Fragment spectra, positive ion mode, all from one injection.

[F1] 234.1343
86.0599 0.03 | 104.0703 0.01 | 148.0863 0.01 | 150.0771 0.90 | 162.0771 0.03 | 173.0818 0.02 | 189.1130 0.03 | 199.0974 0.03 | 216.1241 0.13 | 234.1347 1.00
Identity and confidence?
Ion C11H16N5O+, likely [M+H]+ of C11H15N5O; structure open. Class: Imidazopyrimidines. Observed at 1.0 min.
Ranked candidates for C11H15N5O [M+H]+: 2-methyl-4-[(9-methylpurin-6-yl)amino]but-2-en-1-ol, CC(=CCNc1ncnc2c1ncn2C)CO, p=30%; 2-methyl-4-[(7-methylpurin-6-yl)amino]but-2-en-1-ol, CC(=CCNc1ncnc2ncn(C)c12)CO, p=4%; CC(=CCNc1ncn(C)c2ncnc1-2)CO (in silico), p=4%; CC(=CCN(C)c1ncnc2nc[nH]c12)CO (in silico), p=3%; not listed, p=59%
Fragment ions: 234.1347 C11H16N5O+ (precursor); 216.1241 C11H14N5+; 150.0771 C6H8N5+

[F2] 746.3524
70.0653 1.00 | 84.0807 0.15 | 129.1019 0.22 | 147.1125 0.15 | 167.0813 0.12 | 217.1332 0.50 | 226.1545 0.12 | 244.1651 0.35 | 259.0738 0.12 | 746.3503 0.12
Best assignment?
The ion is C35H52N7O9S+. Class: Polypeptides. Observed at 2.6 min.
Fragment ions: 746.3503 C35H52N7O9S+ (precursor); 244.1651 C11H22N3O3+; 226.1545 C11H20N3O2+; 217.1332 C13H17N2O+; 167.0813 C8H11N2O2+; 147.1125 C6H15N2O2+; 129.1019 C6H13N2O+; 84.0807 C5H10N+; 70.0653 C4H8N+

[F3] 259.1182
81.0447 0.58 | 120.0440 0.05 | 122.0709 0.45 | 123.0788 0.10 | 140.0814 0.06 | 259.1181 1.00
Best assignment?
Ion C13H15N4O2+, likely [M+H]+ of C13H14N4O2; structure open. Observed at 0.7 min.
Ranked candidates for C13H14N4O2 [M+H]+: Cc1ncc(CNc2ccc(C(=O)O)cc2)c(N)n1 (in silico), p=15%; not listed, p=85%
Fragment ions: 259.1181 C13H15N4O2+ (precursor); 140.0814 C6H10N3O+; 123.0788 C6H9N3+•; 122.0709 C6H8N3+; 120.0440 C7H6NO+; 81.0447 C4H5N2+

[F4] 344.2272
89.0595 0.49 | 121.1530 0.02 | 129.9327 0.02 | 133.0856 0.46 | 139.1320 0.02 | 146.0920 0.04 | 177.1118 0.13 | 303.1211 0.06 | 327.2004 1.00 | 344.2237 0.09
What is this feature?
C14H30O8, seen as [M+NH4]+; assigned to heptaethylene glycol, OCCOCCOCCOCCOCCOCCOCCO. Observed at 2.1 min.
Ranked candidates for C14H30O8 [M+NH4]+: heptaethylene glycol, OCCOCCOCCOCCOCCOCCOCCO, p=93%; not listed, p=7%
Fragment ions: 344.2237 C14H34NO8+ (precursor); 327.2004 C14H31O8+; 177.1118 C8H17O4+ (*CCOCCOCCOCCO); 133.0856 C6H13O3+ (*CCOCCOCCO); 89.0595 C4H9O2+ (*CCOCCO)

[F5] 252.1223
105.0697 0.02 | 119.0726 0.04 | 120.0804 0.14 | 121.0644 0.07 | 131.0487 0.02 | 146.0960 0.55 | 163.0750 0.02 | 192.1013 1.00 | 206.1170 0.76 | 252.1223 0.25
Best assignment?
Ion C13H18NO4+, likely [M+H]+ of C13H17NO4; structure open. Class: Carboxylic acids and derivatives. Observed at 2.2 min.
Ranked candidates for C13H17NO4 [M+H]+: COC(=O)C(C)NC(Cc1ccccc1)C(=O)O (in silico), p=10%; 1-methyl hydrogen 3-phenyl-2(s),2'(s)-iminodipropionate, COC(=O)C(Cc1ccccc1)NC(C)C(=O)O, p=8%; CC(CC(=O)O)NC(Cc1ccccc1)C(=O)O (in silico), p=4%; not listed, p=78%
Fragment ions: 252.1223 C13H18NO4+ (precursor); 206.1170 C12H16NO2+; 192.1013 C11H14NO2+; 146.0960 C10H12N+; 121.0644 C8H9O+; 120.0804 C8H10N+

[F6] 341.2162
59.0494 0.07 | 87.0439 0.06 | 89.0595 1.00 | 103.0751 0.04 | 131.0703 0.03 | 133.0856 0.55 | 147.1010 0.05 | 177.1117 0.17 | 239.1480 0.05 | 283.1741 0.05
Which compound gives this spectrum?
The ion is C15H33O8+. Observed at 2.5 min.
Fragment ions: 283.1741 C12H27O7+; 239.1480 C10H23O6+; 177.1117 C8H17O4+; 147.1010 C7H15O3+; 133.0856 C6H13O3+; 89.0595 C4H9O2+; 87.0439 C4H7O2+; 59.0494 C3H7O+

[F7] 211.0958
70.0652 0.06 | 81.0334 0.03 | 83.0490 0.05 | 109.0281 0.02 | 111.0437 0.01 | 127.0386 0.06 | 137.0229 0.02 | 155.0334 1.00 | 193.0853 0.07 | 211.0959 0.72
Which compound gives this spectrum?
Ion C11H15O4+, likely [M+H]+ of C11H14O4; structure open. Observed at 2.6 min.
Fragment ions: 211.0959 C11H15O4+ (precursor); 193.0853 C11H13O3+; 155.0334 C7H7O4+; 127.0386 C6H7O3+; 83.0490 C5H7O+

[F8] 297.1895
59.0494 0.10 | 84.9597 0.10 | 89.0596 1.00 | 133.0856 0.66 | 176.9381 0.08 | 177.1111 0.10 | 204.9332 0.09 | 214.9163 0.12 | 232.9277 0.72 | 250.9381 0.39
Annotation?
Ion C13H29O7+, likely [M+H]+ of C13H28O7; structure open. Observed at 2.2 min.
Ranked candidates for C13H28O7 [M+H]+: OCCCOCCOCCOCCOCCOCCO, p=14%; hexaethylene glycol monomethyl ether, COCCOCCOCCOCCOCCOCCO, p=12%; CC(CO)OCCOCCOCCOCCOCCO (in silico), p=8%; CC(O)COCCOCCOCCOCCOCCO, p=7%; not listed, p=59%
Fragment ions: 177.1111 C8H17O4+; 133.0856 C6H13O3+; 89.0596 C4H9O2+; 59.0494 C3H7O+

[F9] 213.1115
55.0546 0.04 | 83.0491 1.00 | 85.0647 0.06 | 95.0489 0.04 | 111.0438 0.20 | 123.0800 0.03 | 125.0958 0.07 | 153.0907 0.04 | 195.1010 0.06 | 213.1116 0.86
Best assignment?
Ion C11H17O4+, likely [M+H]+ of C11H16O4; structure open. Observed at 2.2 min.
Ranked candidates for C11H16O4 [M+H]+: CC(C)=CC(=O)C1CC(O)C2OC2C1O, p=24%; not listed, p=76%
Fragment ions: 213.1116 C11H17O4+ (precursor); 195.1010 C11H15O3+; 153.0907 C9H13O2+; 125.0958 C8H13O+; 111.0438 C6H7O2+; 85.0647 C5H9O+; 83.0491 C5H7O+; 55.0546 C4H7+

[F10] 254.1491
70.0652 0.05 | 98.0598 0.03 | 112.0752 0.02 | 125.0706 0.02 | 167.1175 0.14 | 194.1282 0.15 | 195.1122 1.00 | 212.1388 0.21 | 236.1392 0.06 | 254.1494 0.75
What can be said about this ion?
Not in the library, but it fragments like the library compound (CN(CCc1c[nH]cn1)C(CCC(=O)O)C(=O)O) offset by -1.9793 = +CH2 -O. (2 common, 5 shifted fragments) So [M+H]+ of C12H19N3O3. The scaffold is a hypothesis. Observed at 0.5 min.
Fragment ions: 254.1494 C12H20N3O3+ (precursor); 236.1392 C12H18N3O2+; 212.1388 C10H18N3O2+; 195.1122 C10H15N2O2+; 194.1282 C10H16N3O+; 125.0706 C6H9N2O+; 112.0752 C6H10NO+; 70.0652 C4H8N+

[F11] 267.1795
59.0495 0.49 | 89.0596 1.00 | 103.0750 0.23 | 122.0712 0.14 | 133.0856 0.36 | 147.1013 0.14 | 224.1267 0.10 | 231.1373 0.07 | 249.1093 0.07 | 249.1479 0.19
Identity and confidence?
Ion C12H27O6+, likely [M+H]+ of C12H26O6; structure open. Class: Organooxygen compounds. Observed at 2.3 min.
Ranked candidates for C12H26O6 [M+H]+: CC(O)COCCOCCOCCOCC(C)O, p=8%; CC(CO)OCCOCCOCCOC(C)CO, p=5%; OCCCOCCOCCOCCOCCCO, p=5%; CC(CO)OCC(C)OCCOCCOCCO (in silico), p=4%; CC(O)COC(C)COCCOCCOCCO (in silico), p=3%; not listed, p=75%
Fragment ions: 147.1013 C7H15O3+; 133.0856 C6H13O3+; 103.0750 C5H11O2+; 89.0596 C4H9O2+; 59.0495 C3H7O+

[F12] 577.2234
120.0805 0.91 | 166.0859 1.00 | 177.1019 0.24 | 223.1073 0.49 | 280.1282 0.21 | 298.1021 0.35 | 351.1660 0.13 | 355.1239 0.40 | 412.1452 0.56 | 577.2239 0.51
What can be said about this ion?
Ion C25H33N6O10+, likely [M+H]+ of C25H32N6O10; structure open. Class: Polypeptides. Observed at 2.8 min.
Ranked candidates for C25H32N6O10 [M+H]+: CC(NC(=O)C(CC(=O)O)NC(=O)C1CCC(=O)N1)C(=O)NCC(=O)NCC(=O)NC(Cc1ccccc1)C(=O)O (in silico), p=19%; not listed, p=81%
Fragment ions: 577.2239 C25H33N6O10+ (precursor); 412.1452 C16H22N5O8+; 355.1239 C14H19N4O7+; 351.1660 C16H23N4O5+; 298.1021 C12H16N3O6+; 280.1282 C13H18N3O4+; 223.1073 C11H15N2O3+; 177.1019 C10H13N2O+; 166.0859 C9H12NO2+; 120.0805 C8H10N+

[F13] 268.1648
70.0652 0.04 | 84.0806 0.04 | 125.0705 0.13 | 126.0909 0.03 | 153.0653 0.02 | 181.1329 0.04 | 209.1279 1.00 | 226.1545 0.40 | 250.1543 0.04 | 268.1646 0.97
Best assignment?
Ion C13H22N3O3+, likely [M+H]+ of C13H21N3O3; structure open. Class: Carboxylic acids and derivatives. Observed at 1.1 min.
Ranked candidates for C13H21N3O3 [M+H]+: CC(=O)NCCCCC1NC(=O)C2CCCN2C1=O (in silico), p=21%; not listed, p=79%
Fragment ions: 268.1646 C13H22N3O3+ (precursor); 226.1545 C11H20N3O2+; 209.1279 C11H17N2O2+; 181.1329 C10H17N2O+; 125.0705 C6H9N2O+; 84.0806 C5H10N+; 70.0652 C4H8N+

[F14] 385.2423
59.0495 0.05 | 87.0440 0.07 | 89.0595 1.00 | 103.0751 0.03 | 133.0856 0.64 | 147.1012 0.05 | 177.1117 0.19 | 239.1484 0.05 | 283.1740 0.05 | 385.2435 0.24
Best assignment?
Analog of Nonaethylene glycol (OCCOCCOCCOCCOCCOCCOCCOCCOCCO); mass difference -30.0106, -CH2O. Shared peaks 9, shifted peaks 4. Formula C17H36O9, [M+H]+. The formula is firmer than the structure. Observed at 2.8 min.
Fragment ions: 385.2435 C17H37O9+ (precursor); 283.1740 C12H27O7+; 239.1484 C10H23O6+; 177.1117 C8H17O4+; 147.1012 C7H15O3+; 133.0856 C6H13O3+; 103.0751 C5H11O2+; 89.0595 C4H9O2+; 87.0440 C4H7O2+; 59.0495 C3H7O+

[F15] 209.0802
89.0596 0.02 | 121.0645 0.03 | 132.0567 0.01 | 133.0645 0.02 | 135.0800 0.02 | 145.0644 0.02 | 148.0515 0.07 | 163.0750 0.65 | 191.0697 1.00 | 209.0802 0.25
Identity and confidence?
Ion C11H13O4+, likely [M+H]+ of C11H12O4; structure open. Class: Benzopyrans. Observed at 2.3 min.
Ranked candidates for C11H12O4 [M+H]+: 6-Methoxymellein, COc1cc(O)c2c(c1)CC(C)OC2=O, p=6%; 8-hydroxy-6-methoxy-5-methyl-3,4-dihydroisochromen-1-one, COc1cc(O)c2c(c1C)CCOC2=O, p=4%; not listed, p=90%
Fragment ions: 209.0802 C11H13O4+ (precursor); 191.0697 C11H11O3+; 163.0750 C10H11O2+

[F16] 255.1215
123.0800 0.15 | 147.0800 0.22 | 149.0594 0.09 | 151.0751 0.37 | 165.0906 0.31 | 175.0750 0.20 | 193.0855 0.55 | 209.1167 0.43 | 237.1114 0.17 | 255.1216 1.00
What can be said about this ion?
Ion C13H19O5+, likely [M+H]+ of C13H18O5; structure open. Observed at 2.2 min.
Ranked candidates for C13H18O5 [M+H]+: CC(O)CC1=CC2=CC(=O)C(C)(O)C(O)C2CO1 (in silico), p=10%; not listed, p=90%
Fragment ions: 255.1216 C13H19O5+ (precursor); 237.1114 C13H17O4+; 209.1167 C12H17O3+; 193.0855 C11H13O3+; 175.0750 C11H11O2+; 165.0906 C10H13O2+; 151.0751 C9H11O2+; 149.0594 C9H9O2+; 147.0800 C10H11O+; 123.0800 C8H11O+

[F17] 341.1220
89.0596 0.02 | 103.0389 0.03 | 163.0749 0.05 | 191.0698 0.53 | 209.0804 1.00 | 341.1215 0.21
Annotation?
The ion is C16H21O8+. Observed at 2.1 min.
Fragment ions: 341.1215 C16H21O8+ (precursor); 209.0804 C11H13O4+; 191.0698 C11H11O3+; 163.0749 C10H11O2+

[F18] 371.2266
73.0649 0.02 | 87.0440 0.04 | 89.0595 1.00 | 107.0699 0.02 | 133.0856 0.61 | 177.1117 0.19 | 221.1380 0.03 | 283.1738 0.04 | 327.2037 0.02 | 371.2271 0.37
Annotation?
The ion is C16H35O9+. Observed at 2.4 min.
Fragment ions: 371.2271 C16H35O9+ (precursor); 177.1117 C8H17O4+; 133.0856 C6H13O3+; 89.0595 C4H9O2+; 87.0440 C4H7O2+

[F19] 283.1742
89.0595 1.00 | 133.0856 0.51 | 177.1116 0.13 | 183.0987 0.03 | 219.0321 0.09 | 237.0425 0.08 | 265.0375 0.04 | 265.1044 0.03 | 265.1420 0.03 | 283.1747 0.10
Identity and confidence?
[M+H]+ of Hexaethylene glycol (C12H26O7); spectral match. O(CCOCCOCCO)CCOCCOCCO. Observed at 1.7 min.
Fragment ions: 283.1747 C12H27O7+ (precursor); 177.1116 C8H17O4+ (*CCOCCOCCOCCO); 133.0856 C6H13O3+ (*CCOCCOCCO); 89.0595 C4H9O2+ (*CCOCCO)

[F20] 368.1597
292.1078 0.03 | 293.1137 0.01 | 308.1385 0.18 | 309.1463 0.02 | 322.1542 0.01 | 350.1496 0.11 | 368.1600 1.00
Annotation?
Ion C20H22N3O4+, likely [M+H]+ of C20H21N3O4; structure open. Observed at 2.9 min.
Fragment ions: 368.1600 C20H22N3O4+ (precursor); 350.1496 C20H20N3O3+; 322.1542 C19H20N3O2+; 309.1463 C18H19N3O2+•; 308.1385 C18H18N3O2+; 292.1078 C17H14N3O2+

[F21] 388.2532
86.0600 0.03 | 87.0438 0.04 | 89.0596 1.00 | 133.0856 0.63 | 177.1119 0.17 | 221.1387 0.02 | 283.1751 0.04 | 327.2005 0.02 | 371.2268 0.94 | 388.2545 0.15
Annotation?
C16H34O9, seen as [M+NH4]+; assigned to Octaethylene glycol, OCCOCCOCCOCCOCCOCCOCCOCCO. Observed at 2.4 min.
Ranked candidates for C16H34O9 [M+NH4]+: Octaethylene glycol, OCCOCCOCCOCCOCCOCCOCCOCCO, p=92%; not listed, p=8%
Fragment ions: 388.2545 C16H38NO9+ (precursor); 371.2268 C16H35O9+; 283.1751 C12H27O7+ (*OCCOCCOCCOCCOCCOCCO); 177.1119 C8H17O4+ (*CCOCCOCCOCCO); 133.0856 C6H13O3+ (*CCOCCOCCO); 89.0596 C4H9O2+ (*CCOCCO)

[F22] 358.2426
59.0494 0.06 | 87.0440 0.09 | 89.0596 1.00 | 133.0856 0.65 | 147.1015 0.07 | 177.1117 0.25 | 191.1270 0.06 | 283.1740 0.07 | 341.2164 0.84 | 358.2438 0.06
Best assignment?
Ion C15H36NO8+, likely [M+NH4]+ of C15H32O8; structure open. Observed at 2.5 min.
Ranked candidates for C15H32O8 [M+NH4]+: COCCOCCOCCOCCOCCOCCOCCO, p=30%; OCCCOCCOCCOCCOCCOCCOCCO, p=19%; CC(O)COCCOCCOCCOCCOCCOCCO, p=17%; CC(CO)OCCOCCOCCOCCOCCOCCO (in silico), p=3%; not listed, p=31%
Fragment ions: 358.2438 C15H36NO8+ (precursor); 341.2164 C15H33O8+; 283.1740 C12H27O7+; 191.1270 C9H19O4+; 177.1117 C8H17O4+; 147.1015 C7H15O3+; 133.0856 C6H13O3+; 89.0596 C4H9O2+; 87.0440 C4H7O2+; 59.0494 C3H7O+

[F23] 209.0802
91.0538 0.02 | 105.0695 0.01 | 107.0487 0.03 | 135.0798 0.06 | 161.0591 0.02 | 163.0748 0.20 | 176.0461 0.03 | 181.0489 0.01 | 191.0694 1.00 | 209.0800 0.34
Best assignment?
Ion C11H13O4+, likely [M+H]+ of C11H12O4; structure open. Observed at 2.8 min.
Fragment ions: 209.0800 C11H13O4+ (precursor); 191.0694 C11H11O3+; 163.0748 C10H11O2+; 135.0798 C9H11O+

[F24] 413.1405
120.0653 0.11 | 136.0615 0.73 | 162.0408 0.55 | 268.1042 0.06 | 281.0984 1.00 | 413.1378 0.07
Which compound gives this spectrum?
[M+H]+ of C15H20N6O8. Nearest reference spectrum N6-Threonylcarbamoyladenosine, CC(O)C(NC(=O)Nc1ncnc2c1ncn2C1OC(CO)C(O)C1O)C(=O)O; the fit is partial, so an isomer is as likely. Observed at 2.0 min.
Fragment ions: 413.1378 C15H21N6O8+ (precursor); 281.0984 C10H13N6O4+; 268.1042 C10H14N5O4+; 162.0408 C6H4N5O+; 136.0615 C5H6N5+; 120.0653 C4H10NO3+

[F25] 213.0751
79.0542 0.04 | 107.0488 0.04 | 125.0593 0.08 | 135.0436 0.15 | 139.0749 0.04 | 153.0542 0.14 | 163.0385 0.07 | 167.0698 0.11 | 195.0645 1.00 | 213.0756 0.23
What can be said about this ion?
Ion C10H13O5+, likely [M+H]+ of C10H12O5; structure open. Observed at 2.8 min.
Fragment ions: 213.0756 C10H13O5+ (precursor); 195.0645 C10H11O4+; 167.0698 C9H11O3+; 163.0385 C9H7O3+; 153.0542 C8H9O3+; 139.0749 C8H11O2+; 135.0436 C8H7O2+; 125.0593 C7H9O2+; 107.0488 C7H7O+; 79.0542 C6H7+

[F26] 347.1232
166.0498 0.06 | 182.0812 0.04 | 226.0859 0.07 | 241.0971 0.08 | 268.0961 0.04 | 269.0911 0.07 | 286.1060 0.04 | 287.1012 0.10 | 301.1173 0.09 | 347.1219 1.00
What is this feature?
Ion C17H19N2O6+, likely [M+H]+ of C17H18N2O6; structure open. Observed at 2.6 min.
Fragment ions: 347.1219 C17H19N2O6+ (precursor); 301.1173 C16H17N2O4+; 287.1012 C15H15N2O4+; 286.1060 C16H16NO4+; 269.0911 C15H13N2O3+; 268.0961 C16H14NO3+; 241.0971 C14H13N2O2+; 226.0859 C14H12NO2+; 182.0812 C9H12NO3+; 166.0498 C8H8NO3+

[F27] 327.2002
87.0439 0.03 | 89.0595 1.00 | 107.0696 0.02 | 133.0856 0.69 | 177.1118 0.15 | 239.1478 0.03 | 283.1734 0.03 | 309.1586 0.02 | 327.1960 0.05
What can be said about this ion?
The ion is C14H31O8+. Class: Organooxygen compounds. Observed at 2.1 min.
Fragment ions: 177.1118 C8H17O4+; 133.0856 C6H13O3+; 89.0595 C4H9O2+

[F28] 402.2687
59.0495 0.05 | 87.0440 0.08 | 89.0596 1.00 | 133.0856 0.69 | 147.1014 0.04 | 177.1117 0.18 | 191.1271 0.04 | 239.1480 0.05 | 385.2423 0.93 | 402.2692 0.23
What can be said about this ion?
Ion C17H40NO9+, likely [M+NH4]+ of C17H36O9; structure open. Observed at 2.8 min.
Ranked candidates for C17H36O9 [M+NH4]+: COCCOCCOCCOCCOCCOCCOCCOCCO, p=23%; OCCOCCOCCOCCCOCCOCCOCCOCCO (in silico), p=6%; OCCOCCOCCCOCCOCCOCCOCCOCCO (in silico), p=3%; not listed, p=68%
Fragment ions: 402.2692 C17H40NO9+ (precursor); 385.2423 C17H37O9+; 239.1480 C10H23O6+; 191.1271 C9H19O4+; 177.1117 C8H17O4+; 147.1014 C7H15O3+; 133.0856 C6H13O3+; 89.0596 C4H9O2+; 87.0440 C4H7O2+; 59.0495 C3H7O+

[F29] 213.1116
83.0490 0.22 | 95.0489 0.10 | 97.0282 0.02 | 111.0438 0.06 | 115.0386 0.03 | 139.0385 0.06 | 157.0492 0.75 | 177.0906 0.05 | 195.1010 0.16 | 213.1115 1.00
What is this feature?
The ion is C11H17O4+. Observed at 1.6 min.
Fragment ions: 213.1115 C11H17O4+ (precursor); 195.1010 C11H15O3+; 177.0906 C11H13O2+; 157.0492 C7H9O4+; 139.0385 C7H7O3+; 115.0386 C5H7O3+; 111.0438 C6H7O2+; 95.0489 C6H7O+; 83.0490 C5H7O+

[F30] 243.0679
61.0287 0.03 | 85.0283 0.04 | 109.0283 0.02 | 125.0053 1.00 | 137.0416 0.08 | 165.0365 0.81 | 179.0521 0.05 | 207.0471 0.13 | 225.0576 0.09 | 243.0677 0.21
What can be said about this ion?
The ion is C11H15O4S+. Observed at 2.2 min.
Fragment ions: 243.0677 C11H15O4S+ (precursor); 225.0576 C11H13O3S+; 207.0471 C11H11O2S+; 179.0521 C10H11OS+; 165.0365 C9H9OS+; 137.0416 C8H9S+; 125.0053 C6H5OS+

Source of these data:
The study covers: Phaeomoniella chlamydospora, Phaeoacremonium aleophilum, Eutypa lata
Mass spectrometer: Q Exactive
Material: fungal culture extract
Data set: Fungal Siderophores
Keywords: Wine, Fungus, Siderophore
MassIVE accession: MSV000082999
